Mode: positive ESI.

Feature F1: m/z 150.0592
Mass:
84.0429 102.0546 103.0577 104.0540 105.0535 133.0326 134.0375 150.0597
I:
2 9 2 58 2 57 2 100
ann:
- [C4H8NO2+ loss of CH4S] - [C4H10NS+ loss of CH2O2] - [C5H9O2S+ loss of NH3] - [precursor]
Result: Methionine, CSCCC(N)C(=O)O; C5H11NO2S, [M+H]+. No standard was run. Confidence 0.91. RT 0.4 min.
Chance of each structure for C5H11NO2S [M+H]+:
- Methionine, CSCCC(N)C(=O)O (0.91)
- other (0.09)

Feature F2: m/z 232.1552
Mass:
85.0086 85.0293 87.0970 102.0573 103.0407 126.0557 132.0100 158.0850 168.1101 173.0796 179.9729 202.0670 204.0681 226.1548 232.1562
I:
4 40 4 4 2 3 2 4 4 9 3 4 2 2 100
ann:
- [C4H5O2+] - - - [C6H8NO2+] - - - - - - - - [precursor]
Result: Composition C11H22NO4+; not identified further. Confidence 0.92. RT 0.5 min.

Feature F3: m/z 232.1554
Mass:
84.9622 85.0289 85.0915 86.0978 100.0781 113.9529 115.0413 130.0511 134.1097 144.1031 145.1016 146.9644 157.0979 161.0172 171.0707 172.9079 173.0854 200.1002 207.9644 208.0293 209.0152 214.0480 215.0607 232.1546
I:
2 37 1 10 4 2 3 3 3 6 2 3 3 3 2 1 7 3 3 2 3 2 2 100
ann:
- [C4H5O2+] - [C5H12N+] - - - [C5H8NO3+] - [C7H14NO2+ loss of C4H8O2] - - - - - - - - - - - - - [precursor]
Result: Composition C11H22NO4+; not identified further. Confidence 0.92. RT 0.5 min.

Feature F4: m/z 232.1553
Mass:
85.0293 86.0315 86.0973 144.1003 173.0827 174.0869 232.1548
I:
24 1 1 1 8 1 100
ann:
[C4H5O2+] - - - - - [precursor]
Result: [M+H]+ of CAR 4:0, C11H21NO4; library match, given at the level the spectrum supports. The spectrum gives chain length, not branching or attachment site. RT 1.1 min.

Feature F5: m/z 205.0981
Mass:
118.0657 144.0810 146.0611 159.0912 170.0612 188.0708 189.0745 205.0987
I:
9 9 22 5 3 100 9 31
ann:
[C8H8N+ loss of C3H5NO2] [C10H10N+ loss of CH3NO2] [C9H8NO+ loss of C2H5NO] - [C11H8NO+ loss of H2O + NH3] [C11H10NO2+ loss of NH3] - [precursor]
Result: Neutral formula C11H12N2O2 ([M+H]+); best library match Tryptophan, SMILES NC(Cc1c[nH]c2ccccc12)C(=O)O. Alternative with the same formula: O=C(O)CNCc1c[nH]c2ccccc12. RT 1.2 min.

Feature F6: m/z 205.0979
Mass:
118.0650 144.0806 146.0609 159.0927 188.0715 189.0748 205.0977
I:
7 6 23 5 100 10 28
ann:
[C8H8N+ loss of C3H5NO2] [C10H10N+ loss of CH3NO2] [C9H8NO+ loss of C2H5NO] [C10H11N2+ loss of CH2O2] [C11H10NO2+ loss of NH3] - [precursor]
Result: Putatively Tryptophan (C11H12N2O2, [M+H]+): NC(Cc1c[nH]c2ccccc12)C(=O)O Ambiguous: O=C(O)CNCc1c[nH]c2ccccc12 fits too. RT 1.3 min.

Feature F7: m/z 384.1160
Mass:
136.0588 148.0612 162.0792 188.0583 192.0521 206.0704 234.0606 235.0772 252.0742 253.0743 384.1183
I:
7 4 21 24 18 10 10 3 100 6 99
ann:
- [C5H10NO4+] - [C8H6N5O+] - - [C6H10N4O6+•] - [C9H10N5O4+ (*n1cnc2c(NC(CC(=O)O)C(=O)O)ncnc21)] - [precursor]
Result: [M+H]+ of S-N6-succinyladenosine (C14H17N5O8); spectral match. O=C(O)CC(Nc1ncnc2c1ncn2C1OC(CO)C(O)C1O)C(=O)O. RT 1.8 min.

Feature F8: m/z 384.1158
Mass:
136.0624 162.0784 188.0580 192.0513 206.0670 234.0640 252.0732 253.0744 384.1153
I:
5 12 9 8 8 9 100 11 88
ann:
[C5H6N5+ protonated adenine] [C7H8N5+] [C8H6N5O+] [C6H10NO6+] [C7H12NO6+] [C9H8N5O3+] - - [precursor]
Result: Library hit: S-N6-succinyladenosine; C14H17N5O8; [M+H]+; O=C(O)CC(Nc1ncnc2c1ncn2C1OC(CO)C(O)C1O)C(=O)O. RT 1.9 min.

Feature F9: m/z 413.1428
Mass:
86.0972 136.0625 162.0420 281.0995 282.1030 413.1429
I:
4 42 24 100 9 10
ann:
- [C5H6N5+] [C6H4N5O+] [C9H17N2O8+] - [precursor]
Result: Formula C15H20N6O8, ion [M+H]+. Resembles N6-Threonylcarbamoyladenosine (C(=O)(O)C(NC(=O)Nc1ncnc2c1ncn2C1OC(CO)C(O)C1O)C(C)O) but not peak for peak; possibly an isomer. RT 3.3 min.

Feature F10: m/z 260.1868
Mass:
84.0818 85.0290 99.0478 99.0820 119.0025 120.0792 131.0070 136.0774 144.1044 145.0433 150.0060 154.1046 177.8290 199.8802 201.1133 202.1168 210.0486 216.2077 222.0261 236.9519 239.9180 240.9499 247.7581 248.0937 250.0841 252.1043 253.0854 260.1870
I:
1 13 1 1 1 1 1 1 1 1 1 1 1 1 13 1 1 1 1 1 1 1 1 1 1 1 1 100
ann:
[C5H10N+] [C4H5O2+] - - - - - - - - - - - - [C10H17O4+ loss of C3H9N] - - - - - - - - - - - - [precursor]
Result: Composition C13H26NO4+; not identified further. Confidence 0.95. RT 3.7 min.

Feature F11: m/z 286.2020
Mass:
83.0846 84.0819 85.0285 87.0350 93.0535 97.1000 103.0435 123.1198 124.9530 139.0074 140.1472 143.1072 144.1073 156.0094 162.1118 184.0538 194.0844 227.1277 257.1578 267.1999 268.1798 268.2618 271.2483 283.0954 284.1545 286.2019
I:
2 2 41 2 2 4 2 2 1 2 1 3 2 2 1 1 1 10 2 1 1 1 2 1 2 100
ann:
- [C5H10N+] [C4H5O2+] - - - - - - - - [C8H15O2+] - - - - - - - - - - - - - [precursor]
Result: Composition C15H28NO4+; not identified further. Class: Fatty Acyls. Confidence 1.00. RT 4.6 min.

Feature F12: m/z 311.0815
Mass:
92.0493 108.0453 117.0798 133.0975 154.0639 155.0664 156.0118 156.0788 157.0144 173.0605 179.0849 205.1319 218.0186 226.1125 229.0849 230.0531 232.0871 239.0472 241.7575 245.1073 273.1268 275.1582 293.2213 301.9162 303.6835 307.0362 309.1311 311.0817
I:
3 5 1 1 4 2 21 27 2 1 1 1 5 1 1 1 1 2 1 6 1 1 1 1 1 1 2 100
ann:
[C6H6N+] [C6H6NO+] - - [C8H10O3+•] - [C6H6NO2S+] - - - - - - - - - - - - - - - - - - - - [precursor]
Result: [M+H]+ of C12H14N4O4S: Sulfadimethoxine, COc1cc(NS(=O)(=O)c2ccc(N)cc2)nc(OC)n1, or an isomer much like it. Confidence 0.95. RT 4.8 min.
Chance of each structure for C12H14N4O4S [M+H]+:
- Sulfadimethoxine, COc1cc(NS(=O)(=O)c2ccc(N)cc2)nc(OC)n1 (0.38)
- sulphamoprine, COc1cc(OC)nc(NS(=O)(=O)c2ccc(N)cc2)n1 (0.09)
- Sulfadoxine, COc1ncnc(NS(=O)(=O)c2ccc(N)cc2)c1OC (0.05)
- other (0.48)

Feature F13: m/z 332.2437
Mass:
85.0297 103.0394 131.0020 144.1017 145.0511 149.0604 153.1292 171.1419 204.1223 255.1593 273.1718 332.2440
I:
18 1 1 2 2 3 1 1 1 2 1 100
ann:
[C4H5O2+] [C4H7O3+] - [C7H14NO2+] [C6H9O4+] [C9H9O2+] - - - [C14H23O4+ loss of C3H11NO] [C14H25O5+ loss of C3H9N] [precursor]
Result: [M+H]+ of CAR 10:0;O, C17H33NO5 (rule-based lipid annotation). RT 5.2 min.

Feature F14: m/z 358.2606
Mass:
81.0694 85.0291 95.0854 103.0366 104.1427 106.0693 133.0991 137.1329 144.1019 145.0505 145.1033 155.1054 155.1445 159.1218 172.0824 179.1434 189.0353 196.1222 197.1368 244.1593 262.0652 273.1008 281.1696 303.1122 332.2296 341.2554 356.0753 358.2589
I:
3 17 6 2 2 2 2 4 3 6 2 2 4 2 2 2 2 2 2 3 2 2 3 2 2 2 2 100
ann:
[C6H9+] [C4H5O2+] [C7H11+] - - - - [C10H17+] [C7H14NO2+] [C6H9O4+] - - [C10H19O+] - - [C12H19O+] - - - - - - - - - - - [precursor]
Result: acylcarnitine; CAR 12:1;O; C19H35NO5; [M+H]+. RT 5.7 min.

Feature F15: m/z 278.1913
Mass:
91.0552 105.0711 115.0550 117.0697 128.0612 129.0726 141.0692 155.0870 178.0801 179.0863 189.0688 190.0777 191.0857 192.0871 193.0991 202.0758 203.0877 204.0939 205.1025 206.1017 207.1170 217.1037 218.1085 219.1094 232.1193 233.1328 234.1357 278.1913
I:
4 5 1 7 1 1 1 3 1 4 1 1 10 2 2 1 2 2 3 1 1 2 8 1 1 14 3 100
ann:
[C7H7+] [C8H9+] [C9H7+] [C9H9+] - - - [C12H11+] - [C14H11+ loss of C6H13N] - - [C15H11+ loss of C5H13N] - - - - [C16H12+•] [C16H13+ loss of C4H11N] - [C16H15+ loss of C4H9N] - - - - [C18H17+ loss of C2H7N] - [precursor]
Result: Composition C20H24N+; not identified further. Confidence 1.00. RT 5.7 min.

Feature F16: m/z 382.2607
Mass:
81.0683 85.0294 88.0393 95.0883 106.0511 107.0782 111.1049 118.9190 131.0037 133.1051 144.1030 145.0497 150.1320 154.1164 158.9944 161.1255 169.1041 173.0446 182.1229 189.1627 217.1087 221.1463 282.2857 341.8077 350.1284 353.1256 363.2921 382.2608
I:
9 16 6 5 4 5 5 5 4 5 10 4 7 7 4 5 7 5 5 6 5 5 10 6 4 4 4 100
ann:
- [C4H5O2+] [C3H6NO2+] - [C3H8NO3+] - - - - - [C7H14NO2+] [C6H9O4+] - - - - - [C7H9O5+] - - [C10H17O5+] - - - - - - [precursor]
Result: CAR 14:3;O, C21H35NO5, [M+H]+; acylcarnitine by its class-specific fragments. RT 5.8 min.

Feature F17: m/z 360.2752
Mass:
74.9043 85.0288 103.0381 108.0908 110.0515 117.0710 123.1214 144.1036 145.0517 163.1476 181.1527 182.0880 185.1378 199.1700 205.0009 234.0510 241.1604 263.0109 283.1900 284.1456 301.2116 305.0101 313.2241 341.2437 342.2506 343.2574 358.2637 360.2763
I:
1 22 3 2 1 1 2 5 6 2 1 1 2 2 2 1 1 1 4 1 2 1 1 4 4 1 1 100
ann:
- [C4H5O2+] - - - [C9H9+] - - - - - - - [C12H23O2+] - - - - - - - - - - - - - [precursor]
Result: Fragments are those of a acylcarnitine. Mass fits CAR 12:0;O, C19H37NO5, as [M+H]+. RT 6.1 min.

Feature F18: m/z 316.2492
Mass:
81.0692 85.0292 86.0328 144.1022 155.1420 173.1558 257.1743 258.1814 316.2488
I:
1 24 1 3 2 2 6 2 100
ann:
- [C4H5O2+] - [C7H14NO2+] - - - - [precursor]
Result: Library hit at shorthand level: CAR 10:0 | C17H33NO4 | [M+H]+. RT 6.1 min.

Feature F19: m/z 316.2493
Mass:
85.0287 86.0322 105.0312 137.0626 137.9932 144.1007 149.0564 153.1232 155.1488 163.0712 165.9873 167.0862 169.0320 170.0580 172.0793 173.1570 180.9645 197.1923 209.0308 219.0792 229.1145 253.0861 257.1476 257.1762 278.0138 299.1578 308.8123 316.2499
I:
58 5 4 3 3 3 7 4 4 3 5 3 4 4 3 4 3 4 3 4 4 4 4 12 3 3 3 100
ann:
[C4H5O2+] - - - - - - - - - - - - - - - - - - - - - - [C14H25O4+ loss of C3H9N] - - - [precursor]
Result: Composition C17H34NO4+; not identified further. Class: Fatty Acyls. Confidence 1.00. RT 6.2 min.

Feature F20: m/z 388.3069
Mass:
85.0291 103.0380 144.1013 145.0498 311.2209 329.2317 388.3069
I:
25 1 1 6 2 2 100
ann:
[C4H5O2+] - - [C6H9O4+] - - [precursor]
Result: Level 3: CAR 14:0;O | C21H41NO5 | [M+H]+. RT 6.9 min.

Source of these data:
Source: Mus musculus
Mass spectrometer: maXis
Sample metadata: material: placenta; treatment: poly I:C, no Streptococcus
Data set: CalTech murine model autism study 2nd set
